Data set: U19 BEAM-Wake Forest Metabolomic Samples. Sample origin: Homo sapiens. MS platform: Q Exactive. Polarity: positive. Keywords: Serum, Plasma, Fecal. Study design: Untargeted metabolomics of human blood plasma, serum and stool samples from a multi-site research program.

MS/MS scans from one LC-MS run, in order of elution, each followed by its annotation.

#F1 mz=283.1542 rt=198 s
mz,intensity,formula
71.0494,24,C4H7O+
81.0700,31,C6H9+
83.0493,22,C5H7O+
89.0598,34,C4H9O2+
93.0699,38,C7H9+
95.0492,23,C6H7O+
95.0856,56,C7H11+
97.0649,28,C6H9O+
99.0441,100,C5H7O2+
101.0598,51,C5H9O2+
107.0857,40,C8H11+
109.0649,31,C7H9O+
109.1014,30,C8H13+
111.0806,33,C7H11O+
112.0758,28,
119.0856,23,C9H11+
121.0650,23,C8H9O+
121.1014,28,C9H13+
123.0806,35,C8H11O+
125.0965,27,C8H13O+
137.0965,38,C9H13O+
145.1015,30,C11H13+
149.0963,29,C10H13O+
151.0756,32,C9H11O2+
163.1117,24,C11H15O+
165.0548,34,C9H9O3+
165.0911,35,C10H13O2+
183.1020,68,C10H15O3+
205.1226,51,C13H17O2+
207.1019,56,C12H15O3+
223.1330,67,C13H19O3+
247.1329,95,C15H19O3+
249.1121,50,C14H17O4+
265.1435,76,C15H21O4+
267.1224,28,C14H19O5+
283.1529,23,precursor
Interpretation: The ion is C15H23O5+. Confidence 1.00.

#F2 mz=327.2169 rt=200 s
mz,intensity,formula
59.0496,58,C3H7O+
71.0494,35,C4H7O+
81.0700,71,C6H9+
83.0492,35,C5H7O+
85.0649,32,C5H9O+
93.0699,44,C7H9+
95.0492,37,C6H7O+
95.0855,60,C7H11+
97.0649,37,C6H9O+
99.0441,78,C5H7O2+
99.0805,42,C6H11O+
105.0700,36,C8H9+
107.0856,67,C8H11+
109.0649,61,C7H9O+
109.1013,40,C8H13+
111.0806,43,C7H11O+
119.0858,39,C9H11+
121.1014,40,C9H13+
123.0806,70,C8H11O+
125.0964,67,C8H13O+
127.0756,50,C7H11O2+
127.1120,32,C8H15O+
133.1014,47,C10H13+
135.0807,31,C9H11O+
137.0965,37,C9H13O+
145.1013,38,C11H13+
147.1171,34,C11H15+
149.0963,51,C10H13O+
151.1119,33,C10H15O+
153.0912,38,C9H13O2+
163.1117,35,C11H15O+
165.0912,33,C10H13O2+
183.1020,38,C10H15O3+
273.1851,32,C18H25O2+
275.2009,35,
291.1954,100,C18H27O3+
Interpretation: The ion is C18H31O5+. Confidence 1.00.

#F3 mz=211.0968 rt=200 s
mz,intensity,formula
105.0336,59,C7H5O+
106.0369,5,
149.0598,100,C9H9O2+
150.0631,11,
Interpretation: Ion C11H15O4+, likely [M+H]+ of C11H14O4; structure open. Likely class: Benzene and substituted derivatives. Confidence 1.00.
Ranked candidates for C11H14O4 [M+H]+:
60% 2-(2-Hydroxyethoxy)ethyl benzoate, O=C(OCCOCCO)c1ccccc1
40% something else

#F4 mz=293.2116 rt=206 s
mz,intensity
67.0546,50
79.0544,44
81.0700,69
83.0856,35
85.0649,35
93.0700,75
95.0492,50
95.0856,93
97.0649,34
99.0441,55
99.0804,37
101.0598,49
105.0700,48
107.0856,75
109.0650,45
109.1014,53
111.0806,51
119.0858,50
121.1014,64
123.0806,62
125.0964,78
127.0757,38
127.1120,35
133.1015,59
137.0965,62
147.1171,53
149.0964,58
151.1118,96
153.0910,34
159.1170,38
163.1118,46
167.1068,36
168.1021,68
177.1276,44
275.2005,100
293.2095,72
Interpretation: Unknown.

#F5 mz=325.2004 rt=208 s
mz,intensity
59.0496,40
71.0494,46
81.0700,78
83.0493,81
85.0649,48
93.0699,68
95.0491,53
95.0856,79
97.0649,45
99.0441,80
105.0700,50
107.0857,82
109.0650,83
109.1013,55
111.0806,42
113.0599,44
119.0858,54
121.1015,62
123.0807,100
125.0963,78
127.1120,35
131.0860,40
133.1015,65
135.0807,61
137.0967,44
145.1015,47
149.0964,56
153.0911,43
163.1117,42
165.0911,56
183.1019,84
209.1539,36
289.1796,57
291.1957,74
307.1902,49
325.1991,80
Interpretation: No confident match or formula.

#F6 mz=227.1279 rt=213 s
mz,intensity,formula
55.0547,4,C4H7+
67.0546,9,C5H7+
69.0702,5,C5H9+
71.0495,4,C4H7O+
79.0544,13,C6H7+
81.0700,14,C6H9+
83.0493,4,C5H7O+
83.0857,9,C6H11+
93.0700,24,C7H9+
95.0492,5,C6H7O+
95.0856,32,C7H11+
97.0285,4,C5H5O2+
97.0648,4,C6H9O+
99.0441,6,
105.0701,5,C8H9+
107.0493,6,C7H7O+
107.0857,25,C8H11+
109.1014,10,C8H13+
117.0701,6,C9H9+
119.0858,13,C9H11+
121.0651,6,C8H9O+
121.1014,19,C9H13+
123.0807,5,
125.0600,5,C7H9O2+
133.1015,8,C10H13+
135.1171,67,C10H15+
136.1206,8,
139.0757,4,
145.1015,33,C11H13+
149.0599,10,
151.1120,6,
163.1118,100,C11H15O+
164.1153,12,
181.1226,18,C11H17O2+
209.1175,16,C12H17O3+
227.1279,98,precursor
Interpretation: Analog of Dodecanedioic acid (O=C(O)CCCCCCCCCCC(=O)O); mass difference -4.0313, -H4. Likely C12H18O4, observed as [M+H]+. The scaffold is a hypothesis.

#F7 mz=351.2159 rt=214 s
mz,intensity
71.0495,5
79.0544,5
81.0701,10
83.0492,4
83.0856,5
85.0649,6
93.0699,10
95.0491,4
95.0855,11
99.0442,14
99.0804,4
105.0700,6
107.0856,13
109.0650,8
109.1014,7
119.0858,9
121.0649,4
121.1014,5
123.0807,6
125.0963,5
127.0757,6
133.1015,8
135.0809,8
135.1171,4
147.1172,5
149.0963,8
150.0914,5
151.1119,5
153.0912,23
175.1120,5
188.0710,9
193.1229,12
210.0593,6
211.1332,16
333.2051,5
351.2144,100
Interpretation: No confident match or formula.

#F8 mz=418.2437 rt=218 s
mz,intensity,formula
55.0547,8,C4H7+
67.0546,7,C5H7+
69.0702,7,C5H9+
71.0494,29,C4H7O+
79.0544,6,C6H7+
81.0700,13,C6H9+
83.0493,15,C5H7O+
83.0856,9,C6H11+
85.0649,5,C5H9O+
93.0699,15,C7H9+
95.0492,5,C6H7O+
95.0855,14,C7H11+
97.0649,8,C6H9O+
99.0441,100,C5H7O2+
100.0475,6,
101.0598,6,C5H9O2+
105.0700,6,C8H9+
107.0857,13,C8H11+
109.0650,8,C7H9O+
109.1013,9,C8H13+
111.0806,6,C7H11O+
119.0858,8,C9H11+
121.1014,8,C9H13+
123.0807,9,C8H11O+
125.0964,10,C8H13O+
131.0859,5,C10H11+
133.1015,7,C10H13+
145.1015,8,C11H13+
149.0964,8,C10H13O+
159.1169,6,C12H15+
167.0704,6,C9H11O3+
180.1022,6,C10H14NO2+
275.2007,10,C18H27O2+
294.1356,13,
295.1443,10,
383.2054,7,
Interpretation: Ion C20H36NO8+, likely [M+NH4]+ of C20H32O8; structure open. Confidence 0.93.

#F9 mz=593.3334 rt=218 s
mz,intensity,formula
55.0547,4,
59.0496,4,
67.0547,3,
79.0545,4,C6H7+
81.0338,4,
81.0700,7,C6H9+
83.0494,5,C5H7O+
83.0856,6,C6H11+
86.0965,4,C5H12N+
89.0599,5,
91.8887,4,
93.0699,4,C7H9+
95.0855,4,
99.0443,4,
107.0491,3,
107.0857,5,C8H11+
109.0651,5,C7H9O+
121.1016,6,C9H13+
123.0807,6,C8H11O+
125.0967,6,C8H13O+
126.0918,8,C7H12NO+
127.1120,4,
137.0603,4,C8H9O2+
152.0710,3,
166.0864,10,C9H12NO2+
178.0866,4,
180.1023,42,C10H14NO2+
181.1055,4,
285.1590,6,
303.1705,4,
343.1654,40,C19H23N2O4+
344.1729,100,C19H24N2O4+•
345.1797,36,
468.2484,4,
470.2657,13,C26H36N3O5+
593.3344,8,precursor
Interpretation: Ion C33H45N4O6+, likely [M+H]+ of C33H44N4O6; structure open. Likely class: Tetrapyrroles and derivatives. Confidence 1.00.
Ranked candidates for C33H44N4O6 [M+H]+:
48% Urobilinogen, CCC1=C(C)C(Cc2[nH]c(Cc3[nH]c(CC4NC(=O)C(C)=C4CC)c(C)c3CCC(=O)O)c(CCC(=O)O)c2C)NC1=O
11% CCC=C(C)C(CC1=NC(=Cc2[nH]c(CC3NC(=O)C(C)=C3CC)c(C)c2CCC(=O)O)C(CCC(=O)O)=C1C)NC=O
41% something else

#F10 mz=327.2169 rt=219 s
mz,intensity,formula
55.0547,42,C4H7+
67.0546,75,C5H7+
71.0859,47,
79.0544,40,C6H7+
81.0701,74,C6H9+
83.0493,38,C5H7O+
83.0857,49,C6H11+
93.0700,77,C7H9+
95.0492,37,C6H7O+
95.0856,100,C7H11+
97.1013,38,C7H13+
99.0441,51,
99.0806,53,
107.0856,81,C8H11+
109.0649,41,C7H9O+
109.1013,85,C8H13+
111.0806,40,C7H11O+
119.0858,67,C9H11+
121.1014,59,C9H13+
123.0807,70,C8H11O+
125.0964,73,C8H13O+
131.0858,37,C10H11+
133.1015,53,C10H13+
135.0809,41,C9H11O+
135.1171,40,C10H15+
137.0964,42,C9H13O+
145.1014,45,C11H13+
149.0963,46,C10H13O+
151.1120,39,C10H15O+
153.0912,62,C9H13O2+
155.1068,88,C9H15O2+
163.1117,78,C11H15O+
165.0913,40,C10H13O2+
193.1229,70,C12H17O2+
273.1852,45,
291.1957,89,
Interpretation: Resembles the [M+H-H2O]+ spectrum of FA 18:3;O2 (m/z 293.2111); the precursor differs by +H2O2. That gives C18H31O5+. Probably two hydroxyls across a double bond; the site is not known. Treat the relationship as a lead only.

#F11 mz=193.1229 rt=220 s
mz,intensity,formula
81.0700,7,C6H9+
89.0598,4,
91.0543,4,
93.0700,17,C7H9+
95.0856,6,C7H11+
105.0701,7,C8H9+
107.0857,25,C8H11+
119.0858,19,C9H11+
123.0807,3,
123.1171,5,C9H15+
133.1015,37,C10H13+
134.1048,4,
135.1172,100,C10H15+
136.1206,12,
137.0966,5,C9H13O+
147.1171,9,C11H15+
175.1120,4,C12H15O+
175.1484,37,
176.1517,7,
193.1230,4,precursor
Interpretation: The ion is C12H17O2+. Confidence 1.00. May be an in-source fragment of F10.

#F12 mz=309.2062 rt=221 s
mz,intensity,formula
67.0546,16,C5H7+
71.0494,20,C4H7O+
81.0700,28,C6H9+
83.0493,28,C5H7O+
85.0649,20,C5H9O+
93.0700,25,C7H9+
95.0856,27,C7H11+
99.0441,37,C5H7O2+
107.0857,42,C8H11+
109.0650,25,C7H9O+
109.1013,26,C8H13+
111.0806,17,C7H11O+
119.0858,26,C9H11+
121.1014,27,C9H13+
123.0807,56,C8H11O+
125.0964,36,C8H13O+
127.0755,18,C7H11O2+
127.1120,16,C8H15O+
131.0859,17,C10H11+
133.1015,24,C10H13+
135.0807,21,C9H11O+
137.0965,20,C9H13O+
145.0499,22,C6H9O4+
145.1016,19,C11H13+
147.0807,16,C10H11O+
149.0599,100,C9H9O2+
149.0966,20,C10H13O+
151.1119,16,C10H15O+
153.0912,21,C9H13O2+
163.1118,39,C11H15O+
181.1228,17,C11H17O2+
273.1848,28,C18H25O2+
290.2119,23,
291.1956,40,C18H27O3+
293.2113,18,
309.2049,28,precursor
Interpretation: The ion is C18H29O4+. Confidence 1.00.

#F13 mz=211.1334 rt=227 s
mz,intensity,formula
55.0548,6,C4H7+
67.0546,7,C5H7+
71.0495,6,C4H7O+
79.0545,5,C6H7+
81.0701,17,C6H9+
83.0857,5,C6H11+
85.0649,15,C5H9O+
91.0543,7,C7H7+
93.0700,9,C7H9+
95.0493,7,C6H7O+
95.0856,8,C7H11+
99.0441,25,C5H7O2+
99.0806,4,C6H11O+
101.0599,5,C5H9O2+
105.0337,62,C7H5O+
105.0700,12,C8H9+
107.0856,11,C8H11+
109.0650,5,C7H9O+
113.0599,9,C6H9O2+
119.0858,14,C9H11+
121.1014,5,C9H13+
123.1171,7,C9H15+
125.0965,8,C8H13O+
133.1015,20,C10H13+
135.1172,14,C10H15+
147.1171,20,C11H15+
149.0600,100,C9H9O2+
150.0632,12,
151.1121,4,C10H15O+
157.1013,6,C12H13+
165.0549,27,
165.1275,6,C11H17O+
175.1121,10,C12H15O+
175.1485,8,
193.0500,5,
193.1227,7,C12H17O2+
Interpretation: Ion C12H19O3+, likely [M+H]+ of C12H18O3; structure open. Confidence 0.94.

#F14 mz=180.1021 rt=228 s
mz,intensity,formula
73.0286,3,C3H5O2+
79.0544,7,C6H7+
81.0700,4,C6H9+
85.0286,7,C4H5O2+
93.0699,7,C7H9+
95.0491,4,C6H7O+
95.0855,4,C7H11+
99.0441,4,C5H7O2+
105.0337,42,C7H5O+
107.0856,6,C8H11+
110.0967,2,C7H12N+
111.9685,23,
112.9669,6,
119.0858,4,C9H11+
120.0811,10,C8H10N+
121.0650,4,C8H9O+
121.0890,5,C8H11N+•
121.1015,10,C9H13+
123.0443,12,C7H7O2+
123.0807,14,C8H11O+
127.0393,5,
129.9794,5,
133.1016,3,
134.0967,6,C9H12N+
135.0807,9,C9H11O+
135.1172,3,
136.1125,5,C9H14N+
138.0917,15,C8H12NO+
139.9639,6,
140.9621,4,
145.0500,3,
157.9737,3,
158.9724,2,
162.0916,7,C10H12NO+
163.0755,6,C10H11O2+
180.1022,100,precursor
Interpretation: The ion is C10H14NO2+. Confidence 1.00.

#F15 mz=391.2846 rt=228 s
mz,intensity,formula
57.0704,11,C4H9+
67.0546,5,C5H7+
71.0858,15,C5H11+
79.0544,5,C6H7+
81.0700,20,C6H9+
93.0699,9,C7H9+
95.0856,13,C7H11+
99.0441,5,C5H7O2+
105.0700,6,C8H9+
107.0857,17,C8H11+
109.1014,10,C8H13+
119.0858,8,C9H11+
121.1014,11,C9H13+
125.0965,9,C8H13O+
131.0858,5,C10H11+
133.1016,10,C10H13+
135.1172,21,C10H15+
145.1015,10,C11H13+
147.1171,12,C11H15+
149.0235,100,C8H5O3+
149.0963,5,C10H13O+
150.0269,7,
159.1169,10,C12H15+
161.1325,15,C12H17+
167.0341,8,C8H7O4+
167.1069,6,C10H15O2+
199.1486,6,C15H19+
245.1535,6,C16H21O2+
273.1848,7,C18H25O2+
275.2009,6,C18H27O2+
309.2577,11,C23H33+
319.2422,9,C24H31+
337.2527,18,C24H33O+
355.2632,53,C24H35O2+
356.2667,15,
373.2735,8,C24H37O3+
Interpretation: The ion is C24H39O4+. Likely class: Steroids and steroid derivatives. Confidence 1.00.

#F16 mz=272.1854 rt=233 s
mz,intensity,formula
55.0547,10,C4H7+
67.0546,8,C5H7+
69.0702,5,C5H9+
71.0495,7,C4H7O+
71.0858,6,C5H11+
72.0811,41,C4H10N+
81.0701,11,C6H9+
85.0285,8,C4H5O2+
85.0649,9,C5H9O+
86.0966,4,C5H12N+
91.0542,4,C7H7+
93.0699,14,C7H9+
95.0492,5,C6H7O+
95.0856,54,C7H11+
99.0441,9,C5H7O2+
99.0806,6,C6H11O+
101.0598,4,C5H9O2+
107.0857,5,C8H11+
109.1013,24,C8H13+
113.0600,6,C6H9O2+
118.0864,23,C5H12NO2+
119.0858,23,C9H11+
123.0807,6,C8H11O+
133.1015,5,C10H13+
135.1171,4,C10H15+
137.0965,27,C9H13O+
141.0912,11,C8H13O2+
147.1171,4,C11H15+
155.1068,100,C9H15O2+
156.1101,7,
163.0754,16,
191.1069,12,C12H15O2+
237.1487,5,C14H21O3+
239.1642,9,
255.1383,4,
257.1058,4,
Interpretation: The ion is C14H26NO4+. Likely class: Carboxylic acids and derivatives. Confidence 0.97.

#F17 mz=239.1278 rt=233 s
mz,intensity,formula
57.0340,4,C3H5O+
59.0496,81,C3H7O+
60.0529,3,
105.0336,100,C7H5O+
106.0369,8,
117.0911,4,
163.0753,96,C10H11O2+
164.0788,11,
Interpretation: Ion C13H19O4+, likely [M+H]+ of C13H18O4; structure open. Likely class: Benzene and substituted derivatives. Confidence 0.99.
Ranked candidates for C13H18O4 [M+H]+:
5% 1-(1-hydroxypropan-2-yloxy)propan-2-yl benzoate, CC(CO)OCC(C)OC(=O)c1ccccc1
4% 3-(3-hydroxypropoxy)propyl benzoate, O=C(OCCCOCCCO)c1ccccc1
3% 1-(2-hydroxypropoxy)propan-2-yl benzoate, CC(O)COCC(C)OC(=O)c1ccccc1
88% something else

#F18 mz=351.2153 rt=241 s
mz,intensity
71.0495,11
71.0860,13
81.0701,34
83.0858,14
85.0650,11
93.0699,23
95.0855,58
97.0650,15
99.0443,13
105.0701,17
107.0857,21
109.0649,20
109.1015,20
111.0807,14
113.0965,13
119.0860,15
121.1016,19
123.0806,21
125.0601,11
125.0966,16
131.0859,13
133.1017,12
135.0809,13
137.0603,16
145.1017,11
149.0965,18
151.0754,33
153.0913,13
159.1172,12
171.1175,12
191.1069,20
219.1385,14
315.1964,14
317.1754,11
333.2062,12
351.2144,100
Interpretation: Unknown.
